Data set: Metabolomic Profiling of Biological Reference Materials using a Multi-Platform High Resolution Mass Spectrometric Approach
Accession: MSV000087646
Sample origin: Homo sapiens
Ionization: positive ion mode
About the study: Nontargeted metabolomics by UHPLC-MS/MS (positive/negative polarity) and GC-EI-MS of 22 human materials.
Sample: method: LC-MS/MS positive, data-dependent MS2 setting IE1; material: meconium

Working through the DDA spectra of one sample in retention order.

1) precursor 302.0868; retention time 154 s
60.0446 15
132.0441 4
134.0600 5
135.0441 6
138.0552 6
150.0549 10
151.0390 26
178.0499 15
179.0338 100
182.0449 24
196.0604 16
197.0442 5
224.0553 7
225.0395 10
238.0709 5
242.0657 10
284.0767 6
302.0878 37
Ion formula C12H16NO8+; adduct and structure open.
Peaks: m/z 60.0446 C2H6NO+; m/z 132.0441 C8H6NO+ loss of C4H10O7; m/z 134.0600 C8H8NO+ loss of C4H8O7; m/z 135.0441 C8H7O2+ loss of C4H9NO6; m/z 138.0552 C7H8NO2+ loss of C5H8O6; m/z 150.0549 C8H8NO2+ loss of C4H8O6; m/z 151.0390 C8H7O3+ loss of C4H9NO5; m/z 178.0499 C9H8NO3+ loss of C3H8O5; m/z 179.0338 C9H7O4+ loss of C3H9NO4; m/z 182.0449 C8H8NO4+ loss of C4H8O4; m/z 196.0604 C9H10NO4+ loss of C3H6O4; m/z 197.0442 C9H9O5+ loss of C3H7NO3; m/z 224.0553 C10H10NO5+ loss of C2H6O3; m/z 225.0395 C10H9O6+ loss of C2H7NO2; m/z 238.0709 C11H12NO5+ loss of CH2O2 + H2O; m/z 242.0657 C10H12NO6+ loss of C2H4O2; m/z 284.0767 C12H14NO7+ loss of H2O; m/z 302.0878 C12H16NO8+ precursor

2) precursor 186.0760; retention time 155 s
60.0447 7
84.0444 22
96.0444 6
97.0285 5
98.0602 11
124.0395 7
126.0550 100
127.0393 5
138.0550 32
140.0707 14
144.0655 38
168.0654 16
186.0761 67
Ion formula C8H12NO4+; adduct and structure open. May be an in-source fragment.
Peaks: m/z 60.0447 C2H6NO+ loss of C6H6O3; m/z 84.0444 C4H6NO+ loss of C4H6O3; m/z 96.0444 C5H6NO+ loss of C3H6O3; m/z 97.0285 C5H5O2+ loss of C3H7NO2; m/z 98.0602 C5H8NO+ loss of C3H4O3; m/z 124.0395 C6H6NO2+ loss of C2H6O2; m/z 126.0550 C6H8NO2+ loss of C2H4O2; m/z 127.0393 C6H7O3+ loss of C2H5NO; m/z 138.0550 C7H8NO2+ loss of CH4O2; m/z 140.0707 C7H10NO2+ loss of CH2O2; m/z 144.0655 C6H10NO3+ loss of C2H2O; m/z 168.0654 C8H10NO3+ loss of H2O; m/z 186.0761 C8H12NO4+ precursor

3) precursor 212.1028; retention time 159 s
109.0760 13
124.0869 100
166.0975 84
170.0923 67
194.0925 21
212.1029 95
Level 3: C9H13N3O3 | [M+H]+ | N-Acetyl-3-methylhistidine or isomer | O=C(C)NC(Cc1cncn1C)C(=O)O. Class: Organic acids and derivatives > Carboxylic acids and derivatives.
Peaks: m/z 109.0760 C6H9N2+ loss of C3H5NO3; m/z 124.0869 C6H10N3+ loss of C3H4O3; m/z 166.0975 C8H12N3O+ loss of CH2O2; m/z 170.0923 C7H12N3O2+ loss of C2H2O; m/z 194.0925 C9H12N3O2+ loss of H2O; m/z 212.1029 C9H14N3O3+ precursor

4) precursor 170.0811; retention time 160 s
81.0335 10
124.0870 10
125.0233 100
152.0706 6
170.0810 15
Tentative composition C8H12NO3+. This ion alone may not settle the call.
Peaks: m/z 81.0335 C5H5O+ loss of C3H7NO2; m/z 125.0233 C6H5O3+ loss of C2H7N; m/z 152.0706 C8H10NO2+ loss of H2O; m/z 170.0810 C8H12NO3+ precursor

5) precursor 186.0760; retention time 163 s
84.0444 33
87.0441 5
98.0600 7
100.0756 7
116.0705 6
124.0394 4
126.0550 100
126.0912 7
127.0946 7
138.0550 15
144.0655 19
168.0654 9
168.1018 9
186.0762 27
Ion formula C8H12NO4+; adduct and structure open.
Peaks: m/z 84.0444 C4H6NO+ loss of C4H6O3; m/z 87.0441 C4H7O2+ loss of C4H5NO2; m/z 98.0600 C5H8NO+ loss of C3H4O3; m/z 100.0756 C5H10NO+ loss of C3H2O3; m/z 116.0705 C5H10NO2+ loss of C3H2O2; m/z 124.0394 C6H6NO2+ loss of C2H6O2; m/z 126.0550 C6H8NO2+ loss of C2H4O2; m/z 138.0550 C7H8NO2+ loss of CH4O2; m/z 144.0655 C6H10NO3+ loss of C2H2O; m/z 168.0654 C8H10NO3+ loss of H2O; m/z 186.0762 C8H12NO4+ precursor

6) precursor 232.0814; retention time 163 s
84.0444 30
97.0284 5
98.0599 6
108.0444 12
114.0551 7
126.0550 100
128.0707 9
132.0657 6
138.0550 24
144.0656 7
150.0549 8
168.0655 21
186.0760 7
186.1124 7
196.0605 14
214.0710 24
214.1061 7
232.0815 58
Ion formula C9H14NO6+; adduct and structure open.
Peaks: m/z 84.0444 C4H6NO+ loss of C5H8O5; m/z 97.0284 C5H5O2+ loss of C4H9NO4; m/z 98.0599 C5H8NO+ loss of C4H6O5; m/z 108.0444 C6H6NO+ loss of C3H8O5; m/z 114.0551 C5H8NO2+ loss of C4H6O4; m/z 126.0550 C6H8NO2+ loss of C3H6O4; m/z 128.0707 C6H10NO2+ loss of C3H4O4; m/z 132.0657 C5H10NO3+ loss of C4H4O3; m/z 138.0550 C7H8NO2+ loss of C2H6O4; m/z 144.0656 C6H10NO3+ loss of C3H4O3; m/z 150.0549 C8H8NO2+ loss of CH6O4; m/z 168.0655 C8H10NO3+ loss of CH2O2 + H2O; m/z 186.0760 C8H12NO4+ loss of CH2O2; m/z 196.0605 C9H10NO4+ loss of 2 H2O; m/z 214.0710 C9H12NO5+ loss of H2O; m/z 232.0815 C9H14NO6+ precursor

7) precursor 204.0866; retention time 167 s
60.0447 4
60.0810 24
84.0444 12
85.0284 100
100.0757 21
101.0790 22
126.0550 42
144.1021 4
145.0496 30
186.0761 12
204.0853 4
Ion formula C8H14NO5+; adduct and structure open.
Peaks: m/z 60.0447 C2H6NO+ loss of C6H8O4; m/z 60.0810 C3H10N+ loss of C5H4O5; m/z 84.0444 C4H6NO+ loss of C4H8O4; m/z 85.0284 C4H5O2+ loss of C4H9NO3; m/z 100.0757 C5H10NO+ loss of C3H4O4; m/z 126.0550 C6H8NO2+ loss of C2H6O3; m/z 145.0496 C6H9O4+ loss of C2H5NO; m/z 186.0761 C8H12NO4+ loss of H2O; m/z 204.0853 C8H14NO5+ precursor
Candidates for C8H13NO5 [M+H]+, with the chance of each: CC1=NC2C(O1)OC(CO)C(O)C2O 0.05; N2-Acetyl-aminoadipate, CC(=O)NC(CCCC(=O)O)C(=O)O 0.04; CC(=O)NC1C2OCC(O2)C(O)C1O 0.04; other 0.87

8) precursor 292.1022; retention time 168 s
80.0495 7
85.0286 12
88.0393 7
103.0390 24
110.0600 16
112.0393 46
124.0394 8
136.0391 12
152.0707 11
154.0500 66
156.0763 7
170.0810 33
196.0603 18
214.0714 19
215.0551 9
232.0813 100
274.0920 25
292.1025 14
Ion formula C11H18NO8+; adduct and structure open.
Peaks: m/z 80.0495 C5H6N+; m/z 85.0286 C4H5O2+; m/z 88.0393 C3H6NO2+; m/z 103.0390 C4H7O3+ loss of C7H11NO5; m/z 110.0600 C6H8NO+ loss of C5H10O7; m/z 112.0393 C5H6NO2+ loss of C6H12O6; m/z 124.0394 C6H6NO2+ loss of C5H12O6; m/z 136.0391 C7H6NO2+ loss of C4H12O6; m/z 152.0707 C8H10NO2+ loss of C3H8O6; m/z 154.0500 C7H8NO3+ loss of C4H10O5; m/z 170.0810 C8H12NO3+ loss of C3H6O5; m/z 196.0603 C9H10NO4+ loss of C2H8O4; m/z 214.0714 C9H12NO5+ loss of C2H6O3; m/z 215.0551 C9H11O6+ loss of C2H7NO2; m/z 232.0813 C9H14NO6+ loss of C2H4O2; m/z 274.0920 C11H16NO7+ loss of H2O; m/z 292.1025 C11H18NO8+ precursor

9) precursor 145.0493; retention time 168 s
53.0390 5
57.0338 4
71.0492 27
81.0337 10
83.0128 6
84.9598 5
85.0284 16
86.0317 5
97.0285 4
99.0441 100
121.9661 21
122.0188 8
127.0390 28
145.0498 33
Ion formula C6H9O4+; adduct and structure open.
Peaks: m/z 53.0390 C4H5+ loss of C2H4O4; m/z 57.0338 C3H5O+ loss of C3H4O3; m/z 71.0492 C4H7O+ loss of C2H2O3; m/z 81.0337 C5H5O+ loss of CH2O2 + H2O; m/z 83.0128 C4H3O2+ loss of C2H6O2; m/z 85.0284 C4H5O2+ loss of C2H4O2; m/z 97.0285 C5H5O2+ loss of CH4O2; m/z 99.0441 C5H7O2+ loss of CH2O2; m/z 127.0390 C6H7O3+ loss of H2O; m/z 145.0498 C6H9O4+ precursor

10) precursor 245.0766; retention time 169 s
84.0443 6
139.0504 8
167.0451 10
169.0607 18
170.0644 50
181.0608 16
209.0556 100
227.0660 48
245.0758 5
Ion formula C9H13N2O6+; adduct and structure open. This ion alone may not settle the call.
Peaks: m/z 84.0443 C4H6NO+ loss of C5H7NO5; m/z 139.0504 C6H7N2O2+ loss of C3H6O4; m/z 167.0451 C7H7N2O3+ loss of C2H6O3; m/z 169.0607 C7H9N2O3+ loss of C2H4O3; m/z 181.0608 C8H9N2O3+ loss of CH2O2 + H2O; m/z 209.0556 C9H9N2O4+ loss of 2 H2O; m/z 227.0660 C9H11N2O5+ loss of H2O; m/z 245.0758 C9H13N2O6+ precursor

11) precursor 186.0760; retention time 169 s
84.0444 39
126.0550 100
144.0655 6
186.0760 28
Ion formula C8H12NO4+; adduct and structure open.
Peaks: m/z 84.0444 C4H6NO+ loss of C4H6O3; m/z 126.0550 C6H8NO2+ loss of C2H4O2; m/z 144.0655 C6H10NO3+ loss of C2H2O; m/z 186.0760 C8H12NO4+ precursor

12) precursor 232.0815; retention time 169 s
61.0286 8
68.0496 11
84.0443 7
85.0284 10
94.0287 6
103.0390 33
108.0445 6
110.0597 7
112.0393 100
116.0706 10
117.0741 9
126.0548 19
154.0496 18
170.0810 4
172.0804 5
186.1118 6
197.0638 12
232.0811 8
Ion formula C9H14NO6+; adduct and structure open.
Peaks: m/z 61.0286 C2H5O2+ loss of C7H9NO4; m/z 68.0496 C4H6N+ loss of C5H8O6; m/z 84.0443 C4H6NO+ loss of C5H8O5; m/z 85.0284 C4H5O2+ loss of C5H9NO4; m/z 94.0287 C5H4NO+ loss of C4H10O5; m/z 103.0390 C4H7O3+ loss of C5H7NO3; m/z 108.0445 C6H6NO+ loss of C3H8O5; m/z 110.0597 C6H8NO+ loss of C3H6O5; m/z 112.0393 C5H6NO2+ loss of C4H8O4; m/z 116.0706 C5H10NO2+ loss of C4H4O4; m/z 126.0548 C6H8NO2+ loss of C3H6O4; m/z 154.0496 C7H8NO3+ loss of C2H6O3; m/z 170.0810 C8H12NO3+ loss of CH2O3; m/z 232.0811 C9H14NO6+ precursor

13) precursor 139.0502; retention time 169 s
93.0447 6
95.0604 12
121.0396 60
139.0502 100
[M+H]+, C6H6N2O2, c1(C=CC(=O)O)c[nH]cn1, Urocanic acid [level 2]. Compound class: Organoheterocyclic compounds / Azoles.
Peaks: m/z 93.0447 C5H5N2+ loss of CH2O2; m/z 95.0604 C5H7N2+ loss of CO2; m/z 121.0396 C6H5N2O+ loss of H2O; m/z 139.0502 C6H7N2O2+ precursor

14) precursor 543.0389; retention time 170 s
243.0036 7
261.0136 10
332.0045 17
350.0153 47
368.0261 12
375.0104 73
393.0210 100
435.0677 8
Not annotated.

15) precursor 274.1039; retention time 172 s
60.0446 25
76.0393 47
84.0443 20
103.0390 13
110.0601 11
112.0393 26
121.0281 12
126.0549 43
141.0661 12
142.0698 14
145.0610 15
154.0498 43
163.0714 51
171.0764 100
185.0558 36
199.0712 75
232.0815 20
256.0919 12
Ion formula C10H16N3O6+; adduct and structure open.
Peaks: m/z 60.0446 C2H6NO+; m/z 76.0393 C2H6NO2+ loss of C8H10N2O4; m/z 84.0443 C4H6NO+ loss of C6H10N2O5; m/z 103.0390 C4H7O3+ loss of C6H9N3O3; m/z 110.0601 C6H8NO+ loss of C4H8N2O5; m/z 112.0393 C5H6NO2+ loss of C5H10N2O4; m/z 121.0281 C7H5O2+ loss of C3H11N3O4; m/z 126.0549 C6H8NO2+ loss of C4H8N2O4; m/z 141.0661 C6H9N2O2+ loss of C4H7NO4; m/z 145.0610 C5H9N2O3+ loss of C5H7NO3; m/z 154.0498 C7H8NO3+ loss of C3H8N2O3; m/z 163.0714 C5H11N2O4+ loss of C5H5NO2; m/z 171.0764 C7H11N2O3+ loss of C3H5NO3; m/z 185.0558 C7H9N2O4+ loss of C3H7NO2; m/z 199.0712 C8H11N2O4+ loss of C2H5NO2; m/z 232.0815 C9H14NO6+ loss of CH2N2; m/z 256.0919 C10H14N3O5+ loss of H2O

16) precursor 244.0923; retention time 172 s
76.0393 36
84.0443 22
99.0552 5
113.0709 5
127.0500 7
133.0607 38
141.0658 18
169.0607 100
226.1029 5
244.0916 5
Ion formula C9H14N3O5+; adduct and structure open.
Peaks: m/z 76.0393 C2H6NO2+ loss of C7H8N2O3; m/z 84.0443 C4H6NO+ loss of C5H8N2O4; m/z 99.0552 C4H7N2O+ loss of C5H7NO4; m/z 113.0709 C5H9N2O+ loss of C4H5NO4; m/z 127.0500 C5H7N2O2+ loss of C4H7NO3; m/z 133.0607 C4H9N2O3+ loss of C5H5NO2; m/z 141.0658 C6H9N2O2+ loss of C3H5NO3; m/z 169.0607 C7H9N2O3+ loss of C2H5NO2; m/z 244.0916 C9H14N3O5+ precursor

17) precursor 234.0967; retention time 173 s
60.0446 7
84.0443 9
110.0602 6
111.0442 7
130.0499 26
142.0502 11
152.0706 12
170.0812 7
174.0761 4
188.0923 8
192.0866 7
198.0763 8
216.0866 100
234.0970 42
Ion formula C9H16NO6+; adduct and structure open.
Peaks: m/z 60.0446 C2H6NO+ loss of C7H10O5; m/z 84.0443 C4H6NO+ loss of C5H10O5; m/z 110.0602 C6H8NO+ loss of C3H8O5; m/z 111.0442 C6H7O2+ loss of C3H9NO4; m/z 130.0499 C5H8NO3+ loss of C4H8O3; m/z 142.0502 C6H8NO3+ loss of C3H8O3; m/z 152.0706 C8H10NO2+ loss of CH6O4; m/z 170.0812 C8H12NO3+ loss of CH2O2 + H2O; m/z 174.0761 C7H12NO4+ loss of C2H4O2; m/z 188.0923 C8H14NO4+ loss of CH2O2; m/z 192.0866 C7H14NO5+ loss of C2H2O; m/z 198.0763 C9H12NO4+ loss of 2 H2O; m/z 216.0866 C9H14NO5+ loss of H2O; m/z 234.0970 C9H16NO6+ precursor

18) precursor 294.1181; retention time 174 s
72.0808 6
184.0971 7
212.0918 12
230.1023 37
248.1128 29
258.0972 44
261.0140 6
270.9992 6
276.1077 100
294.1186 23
C11H20NO8+; most likely C11H19NO8 as [M+H]+. No structure assigned. Likely class: Carboxylic acids and derivatives.
Peaks: m/z 72.0808 C4H10N+; m/z 184.0971 C9H14NO3+ loss of C2H6O5; m/z 212.0918 C10H14NO4+ loss of CH6O4; m/z 230.1023 C10H16NO5+ loss of CH2O2 + H2O; m/z 248.1128 C10H18NO6+ loss of CH2O2; m/z 258.0972 C11H16NO6+ loss of 2 H2O; m/z 276.1077 C11H18NO7+ loss of H2O; m/z 294.1186 C11H20NO8+ precursor
Candidates for C11H19NO8 [M+H]+, with the chance of each: CC(C)C(NC(=O)C1OC(O)C(O)C(O)C1O)C(=O)O (in silico) 0.22; other 0.78

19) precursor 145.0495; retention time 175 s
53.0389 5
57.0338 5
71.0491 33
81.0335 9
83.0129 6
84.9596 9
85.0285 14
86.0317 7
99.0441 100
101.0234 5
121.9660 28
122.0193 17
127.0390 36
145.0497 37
Ion formula C6H9O4+; adduct and structure open.
Peaks: m/z 53.0389 C4H5+ loss of C2H4O4; m/z 57.0338 C3H5O+ loss of C3H4O3; m/z 71.0491 C4H7O+ loss of C2H2O3; m/z 81.0335 C5H5O+ loss of CH2O2 + H2O; m/z 83.0129 C4H3O2+ loss of C2H6O2; m/z 85.0285 C4H5O2+ loss of C2H4O2; m/z 99.0441 C5H7O2+ loss of CH2O2; m/z 101.0234 C4H5O3+ loss of C2H4O; m/z 127.0390 C6H7O3+ loss of H2O; m/z 145.0497 C6H9O4+ precursor

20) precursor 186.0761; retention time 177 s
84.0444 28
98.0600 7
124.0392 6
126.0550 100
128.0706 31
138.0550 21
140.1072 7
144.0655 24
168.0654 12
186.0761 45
Ion formula C8H12NO4+; adduct and structure open.
Peaks: m/z 84.0444 C4H6NO+ loss of C4H6O3; m/z 98.0600 C5H8NO+ loss of C3H4O3; m/z 124.0392 C6H6NO2+ loss of C2H6O2; m/z 126.0550 C6H8NO2+ loss of C2H4O2; m/z 128.0706 C6H10NO2+ loss of C2H2O2; m/z 138.0550 C7H8NO2+ loss of CH4O2; m/z 144.0655 C6H10NO3+ loss of C2H2O; m/z 168.0654 C8H10NO3+ loss of H2O; m/z 186.0761 C8H12NO4+ precursor
